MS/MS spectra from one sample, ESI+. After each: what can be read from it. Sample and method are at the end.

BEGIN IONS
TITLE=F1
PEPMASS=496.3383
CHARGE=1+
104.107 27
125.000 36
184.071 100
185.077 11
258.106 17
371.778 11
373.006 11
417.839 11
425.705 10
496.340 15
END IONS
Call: Fragments are those of a lysophosphatidylcholine. Mass fits LPC 16:0, C24H50NO7P, as [M+H]+. The spectrum gives chain length, not branching or attachment site. RT 2.2 min.
Fragment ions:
- 496.340: C24H51NO7P+ (precursor)
- 184.071: C5H15NO4P+
- 125.000: C2H6O4P+
- 104.107: C5H14NO+

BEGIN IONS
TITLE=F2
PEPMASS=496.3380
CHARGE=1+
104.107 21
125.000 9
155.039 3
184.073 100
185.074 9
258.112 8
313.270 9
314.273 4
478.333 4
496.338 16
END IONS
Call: lysophosphatidylcholine; LPC 16:0; C24H50NO7P; [M+H]+. The spectrum gives chain length, not branching or attachment site. RT 2.3 min.
Fragment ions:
- 496.338: C24H51NO7P+ (precursor)
- 184.073: C5H15NO4P+
- 125.000: C2H6O4P+
- 104.107: C5H14NO+

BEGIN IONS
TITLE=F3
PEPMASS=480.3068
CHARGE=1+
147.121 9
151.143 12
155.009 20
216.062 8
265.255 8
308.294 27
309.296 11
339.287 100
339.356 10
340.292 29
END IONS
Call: Lipid: LPE 18:1 (C23H46NO7P, [M+H]+). RT 2.3 min.
Fragment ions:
- 339.287: C21H39O3+
- 308.294: C20H38NO+
- 216.062: C5H15NO6P+
- 155.009: C3H8O5P+

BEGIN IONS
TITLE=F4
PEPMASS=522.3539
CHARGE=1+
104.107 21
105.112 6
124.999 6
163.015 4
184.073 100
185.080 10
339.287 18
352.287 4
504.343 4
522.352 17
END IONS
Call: Level 3: LPC 18:1 | C26H52NO7P | [M+H]+. RT 2.3 min.
Fragment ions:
- 522.352: C26H53NO7P+ (precursor)
- 504.343: C26H51NO6P+ loss of H2O
- 339.287: C21H39O3+
- 185.080: C9H13O4+
- 184.073: C5H15NO4P+
- 163.015: C5H8O4P+
- 124.999: C2H6O4P+
- 104.107: C5H14NO+

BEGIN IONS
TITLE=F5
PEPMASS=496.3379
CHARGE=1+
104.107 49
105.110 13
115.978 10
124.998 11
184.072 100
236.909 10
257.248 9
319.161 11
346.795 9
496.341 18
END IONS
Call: Fragments are those of a lysophosphatidylcholine. Mass fits LPC 16:0, C24H50NO7P, as [M+H]+. RT 6.3 min.
Fragment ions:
- 496.341: C24H51NO7P+ (precursor)
- 257.248: C16H33O2+
- 184.072: C5H15NO4P+
- 104.107: C5H14NO+

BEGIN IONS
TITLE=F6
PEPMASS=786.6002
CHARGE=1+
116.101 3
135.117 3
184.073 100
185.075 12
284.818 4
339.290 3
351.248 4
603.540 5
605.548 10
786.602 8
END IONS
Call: [M+H]+ of PC 36:2, C44H84NO8P (rule-based lipid annotation). RT 7.1 min.
Fragment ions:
- 786.602: C44H85NO8P+ (precursor)
- 605.548: C39H73O4+
- 184.073: C5H15NO4P+

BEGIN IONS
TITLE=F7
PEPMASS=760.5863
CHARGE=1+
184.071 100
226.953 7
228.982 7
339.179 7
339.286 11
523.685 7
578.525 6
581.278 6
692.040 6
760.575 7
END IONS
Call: Level 3: PC 34:1 | C42H82NO8P | [M+H]+. Only the total of carbons and double bonds is known. RT 7.4 min.
Fragment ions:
- 339.286: C21H39O3+
- 184.071: C5H15NO4P+

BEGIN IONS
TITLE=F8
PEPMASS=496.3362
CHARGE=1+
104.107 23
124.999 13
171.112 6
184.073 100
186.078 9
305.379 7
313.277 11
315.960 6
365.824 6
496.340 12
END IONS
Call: Level 3: LPC 16:0 | C24H50NO7P | [M+H]+. RT 10.3 min.
Fragment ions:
- 496.340: C24H51NO7P+ (precursor)
- 184.073: C5H15NO4P+
- 124.999: C2H6O4P+
- 104.107: C5H14NO+

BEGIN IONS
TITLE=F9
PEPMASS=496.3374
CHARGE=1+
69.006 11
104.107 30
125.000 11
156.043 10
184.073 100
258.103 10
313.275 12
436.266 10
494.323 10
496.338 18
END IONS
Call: [M+H]+ of LPC 16:0, C24H50NO7P (rule-based lipid annotation). RT 14.2 min.
Fragment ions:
- 496.338: C24H51NO7P+ (precursor)
- 184.073: C5H15NO4P+
- 156.043: C10H6NO+
- 125.000: C2H6O4P+
- 104.107: C5H14NO+

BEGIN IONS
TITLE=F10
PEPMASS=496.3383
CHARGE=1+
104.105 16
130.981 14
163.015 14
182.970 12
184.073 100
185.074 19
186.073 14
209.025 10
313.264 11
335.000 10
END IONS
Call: [M+H]+ of LPC 16:0, C24H50NO7P (rule-based lipid annotation). Branching and the place of the chain on the backbone are not determined. RT 18.3 min.
Fragment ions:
- 184.073: C5H15NO4P+
- 163.015: C5H8O4P+
- 104.105: C5H14NO+

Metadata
MS platform: maXis
Study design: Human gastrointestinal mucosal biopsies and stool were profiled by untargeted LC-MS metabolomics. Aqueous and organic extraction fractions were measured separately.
Method: organic extract, maXis
Run type: blank
Project: Human dataset
MassIVE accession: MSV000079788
